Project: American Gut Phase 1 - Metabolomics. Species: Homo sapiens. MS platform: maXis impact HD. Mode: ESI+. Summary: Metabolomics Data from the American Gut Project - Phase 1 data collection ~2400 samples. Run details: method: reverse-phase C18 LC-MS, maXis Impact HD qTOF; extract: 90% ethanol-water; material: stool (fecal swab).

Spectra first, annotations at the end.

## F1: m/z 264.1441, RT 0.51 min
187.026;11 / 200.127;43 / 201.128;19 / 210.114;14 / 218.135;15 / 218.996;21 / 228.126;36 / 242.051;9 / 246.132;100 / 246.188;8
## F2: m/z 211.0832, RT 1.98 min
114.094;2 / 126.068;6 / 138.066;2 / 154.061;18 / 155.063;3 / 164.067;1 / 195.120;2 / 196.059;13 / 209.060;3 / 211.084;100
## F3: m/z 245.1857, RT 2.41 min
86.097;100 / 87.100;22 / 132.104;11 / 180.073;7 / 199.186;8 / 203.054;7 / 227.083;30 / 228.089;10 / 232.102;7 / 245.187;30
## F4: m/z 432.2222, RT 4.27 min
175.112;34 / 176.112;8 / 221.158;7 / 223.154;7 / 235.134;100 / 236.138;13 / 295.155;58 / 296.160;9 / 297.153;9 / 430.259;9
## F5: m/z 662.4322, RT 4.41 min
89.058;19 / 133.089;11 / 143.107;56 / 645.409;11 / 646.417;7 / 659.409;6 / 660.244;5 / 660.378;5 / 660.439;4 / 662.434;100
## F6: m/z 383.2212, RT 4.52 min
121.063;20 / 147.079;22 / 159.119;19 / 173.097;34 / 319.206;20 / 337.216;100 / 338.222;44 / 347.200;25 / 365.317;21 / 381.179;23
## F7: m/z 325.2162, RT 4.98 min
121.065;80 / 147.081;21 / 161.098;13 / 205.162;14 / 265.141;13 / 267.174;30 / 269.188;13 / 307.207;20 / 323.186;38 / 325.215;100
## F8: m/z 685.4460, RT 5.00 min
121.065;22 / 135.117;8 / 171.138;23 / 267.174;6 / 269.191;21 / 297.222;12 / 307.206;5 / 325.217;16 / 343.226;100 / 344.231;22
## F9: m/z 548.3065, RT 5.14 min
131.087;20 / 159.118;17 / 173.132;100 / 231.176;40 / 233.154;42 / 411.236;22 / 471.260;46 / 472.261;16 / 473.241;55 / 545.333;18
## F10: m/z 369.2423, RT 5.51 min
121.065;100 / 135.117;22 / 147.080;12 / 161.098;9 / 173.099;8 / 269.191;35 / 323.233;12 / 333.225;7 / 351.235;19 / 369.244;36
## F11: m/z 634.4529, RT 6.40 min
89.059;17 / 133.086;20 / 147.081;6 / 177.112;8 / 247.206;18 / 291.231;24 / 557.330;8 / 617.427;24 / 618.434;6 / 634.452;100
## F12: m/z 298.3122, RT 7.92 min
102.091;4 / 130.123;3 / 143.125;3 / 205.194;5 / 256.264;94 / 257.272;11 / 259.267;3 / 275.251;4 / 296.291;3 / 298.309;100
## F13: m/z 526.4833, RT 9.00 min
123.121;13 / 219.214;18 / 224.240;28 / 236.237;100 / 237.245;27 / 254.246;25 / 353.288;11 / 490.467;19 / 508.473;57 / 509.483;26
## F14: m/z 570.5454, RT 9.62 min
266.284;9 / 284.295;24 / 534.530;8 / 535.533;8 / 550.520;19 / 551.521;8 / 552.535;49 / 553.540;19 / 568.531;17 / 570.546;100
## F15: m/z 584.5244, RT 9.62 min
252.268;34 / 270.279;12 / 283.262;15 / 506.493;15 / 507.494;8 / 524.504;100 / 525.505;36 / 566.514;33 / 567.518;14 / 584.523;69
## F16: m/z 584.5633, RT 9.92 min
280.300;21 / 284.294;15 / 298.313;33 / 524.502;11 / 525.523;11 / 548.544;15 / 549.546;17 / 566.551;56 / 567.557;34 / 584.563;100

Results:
F1 (264.1441): Ion formula C11H22NO6+; adduct and structure open.
Annotated peaks: 200.127 C10H18NO3+ loss of CH2O2 + H2O; 246.132 C11H20NO5+ loss of H2O
F2 (211.0832): 1,3,7-trimethyluric acid, Cn1c(=O)c2c(nc(O)n2C)n(C)c1=O or a close isomer (C8H10N4O3, [M+H]+). Likely class: Imidazopyrimidines.
Possible structures for C8H10N4O3 [M+H]+ (probability): 1,3,7-trimethyluric acid, Cn1c(=O)c2c(nc(O)n2C)n(C)c1=O, p=0.43; 1,7,9-trimethyl-3H-purine-2,6,8-trione, Cn1c(=O)[nH]c2c(c1=O)n(C)c(=O)n2C, p=0.11; 1,3,9-trimethyluric acid, Cn1c(=O)c2[nH]c(=O)n(C)c2n(C)c1=O, p=0.08; none of these, p=0.38
Annotated peaks: 138.066 C6H8N3O+ loss of C2H3NO2; 154.061 C6H8N3O2+ loss of C2H3NO; 196.059 C7H8N4O3+•; 211.084 precursor
F3 (245.1857): C12H25N2O3+; most likely C12H24N2O3 as [M+H]+. No structure assigned. Likely class: Carboxylic acids and derivatives.
Possible structures for C12H24N2O3 [M+H]+ (probability): Leucylleucine, CC(C)CC(N)C(=O)NC(CC(C)C)C(=O)O, p=0.25; H-Leu-Ile-OH, CCC(C)C(NC(=O)C(N)CC(C)C)C(=O)O, p=0.12; H-Ile-Leu-OH, CCC(C)C(N)C(=O)NC(CC(C)C)C(=O)O, p=0.03; none of these, p=0.60
Annotated peaks: 86.097 C5H12N+ loss of C7H13NO3; 245.187 precursor
F4 (432.2222): Ion formula C20H34NO9+; adduct and structure open. Likely class: Carboxylic acids and derivatives. Estimated probability 1.00.
Annotated peaks: 175.112 C12H15O+; 223.154 C10H23O5+; 235.134 C17H17N+•; 295.155 C16H23O5+ loss of C4H11NO4; 297.153 C12H25O8+ loss of C8H9NO
F5 (662.4322): Ion formula C30H64NO14+; adduct and structure open. Estimated probability 0.92.
Annotated peaks: 133.089 C9H11N+•; 143.107 C8H15O2+; 662.434 precursor
F6 (383.2212): Ion formula C24H31O4+; adduct and structure open. Estimated probability 0.96.
Annotated peaks: 319.206 C23H27O+ loss of CH2O2 + H2O; 337.216 C23H29O2+ loss of CH2O2; 338.222 C23H30O2+•; 347.200 C24H27O2+ loss of 2 H2O
F7 (325.2162): Ion formula C22H29O2+; adduct and structure open. Estimated probability 0.93.
Possible structures for C22H28O2 [M+H]+ (probability): C=CCC1CC2=CC(=O)C=CC2(C)C2CCC3(C)C(=O)CCC3C12, p=0.08; C#CC1(O)CCC2C3CCc4cc(OC)ccc4C3C(C)CC21C, p=0.05; C=CCC1CC2C(CCC3(C)C(=O)CCC23)C2(C)C=CC(=O)C=C12, p=0.05; none of these, p=0.82
Annotated peaks: 121.065 C8H9O+; 267.174 C19H23O+ loss of C3H6O; 269.188 C19H25O+ loss of C3H4O; 307.207 C22H27O+ loss of H2O; 325.215 precursor
F8 (685.4460): Ion formula C44H61O6+; adduct and structure open. Likely class: Steroids and steroid derivatives. Estimated probability 0.93.
Annotated peaks: 121.065 C8H9O+; 135.117 C10H15+; 171.138 C10H19O2+; 267.174 C19H23O+; 269.191 C19H25O+; 297.222 C21H29O+; 307.206 C22H27O+; 325.217 C22H29O2+; 343.226 C22H31O3+
F9 (548.3065): Ion formula C26H46NO11+; adduct and structure open. Estimated probability 0.92.
Annotated peaks: 173.132 C13H17+; 233.154 C15H21O2+; 411.236 C22H35O7+ loss of C4H11NO4; 471.260 C24H39O9+ loss of C2H7NO2
F10 (369.2423): C24H33O3+; most likely C24H32O3 as [M+H]+. No structure assigned. Estimated probability 0.97.
Possible structures for C24H32O3 [M+H]+ (probability): CC(C=CC(=O)O)C1CCC2C3CCC4=CC(=O)C=CC4(C)C3CCC12C, p=0.47; none of these, p=0.53
Annotated peaks: 121.065 C8H9O+; 135.117 C10H15+; 147.080 C10H11O+; 269.191 C19H25O+ loss of C5H8O2; 369.244 precursor
F11 (634.4529): Ion formula C33H64NO10+; adduct and structure open. Likely class: Phenol ethers. Estimated probability 1.00.
Annotated peaks: 89.059 C4H9O2+; 133.086 C6H13O3+; 177.112 C8H17O4+; 247.206 C17H27O+; 291.231 C19H31O2+; 617.427 C33H61O10+ loss of NH3; 634.452 precursor
F12 (298.3122): C19H40NO+; most likely C19H39NO as [M+H]+. No structure assigned. Likely class: Fatty Acyls. Estimated probability 0.97.
Possible structures for C19H39NO [M+H]+ (probability): Palmitoylisopropylamide, CCCCCCCCCCCCCCCC(=O)NC(C)C, p=0.30; Hexadecanoic acid propylamide, CCCCCCCCCCCCCCCC(=O)NCCC, p=0.03; none of these, p=0.67
Annotated peaks: 256.264 C16H34NO+ loss of C3H6; 298.309 precursor
F13 (526.4833): Ion formula C32H64NO4+; adduct and structure open. Estimated probability 0.99.
Annotated peaks: 236.237 C16H30N+; 254.246 C16H32NO+; 508.473 C32H62NO3+ loss of H2O
F14 (570.5454): C35H72NO4+; most likely C35H71NO4 as [M+H]+. No structure assigned. Likely class: Sphingolipids.
Annotated peaks: 266.284 C18H36N+; 284.295 C18H38NO+; 552.535 C35H70NO3+ loss of H2O; 570.546 precursor
F15 (584.5244): C35H70NO5+; most likely C35H69NO5 as [M+H]+. No structure assigned.
Annotated peaks: 252.268 C17H34N+; 270.279 C17H36NO+; 283.262 C18H35O2+; 506.493 C33H64NO2+ loss of C2H6O3; 524.504 C33H66NO3+ loss of C2H4O2; 566.514 C35H68NO4+ loss of H2O; 584.523 precursor
F16 (584.5633): C36H74NO4+; most likely C36H73NO4 as [M+H]+. No structure assigned. Likely class: Sphingolipids. Estimated probability 0.93.
Annotated peaks: 280.300 C19H38N+; 284.294 C18H38NO+; 524.502 C33H66NO3+ loss of C3H8O; 525.523 C34H69O3+ loss of C2H5NO; 566.551 C36H72NO3+ loss of H2O; 584.563 precursor
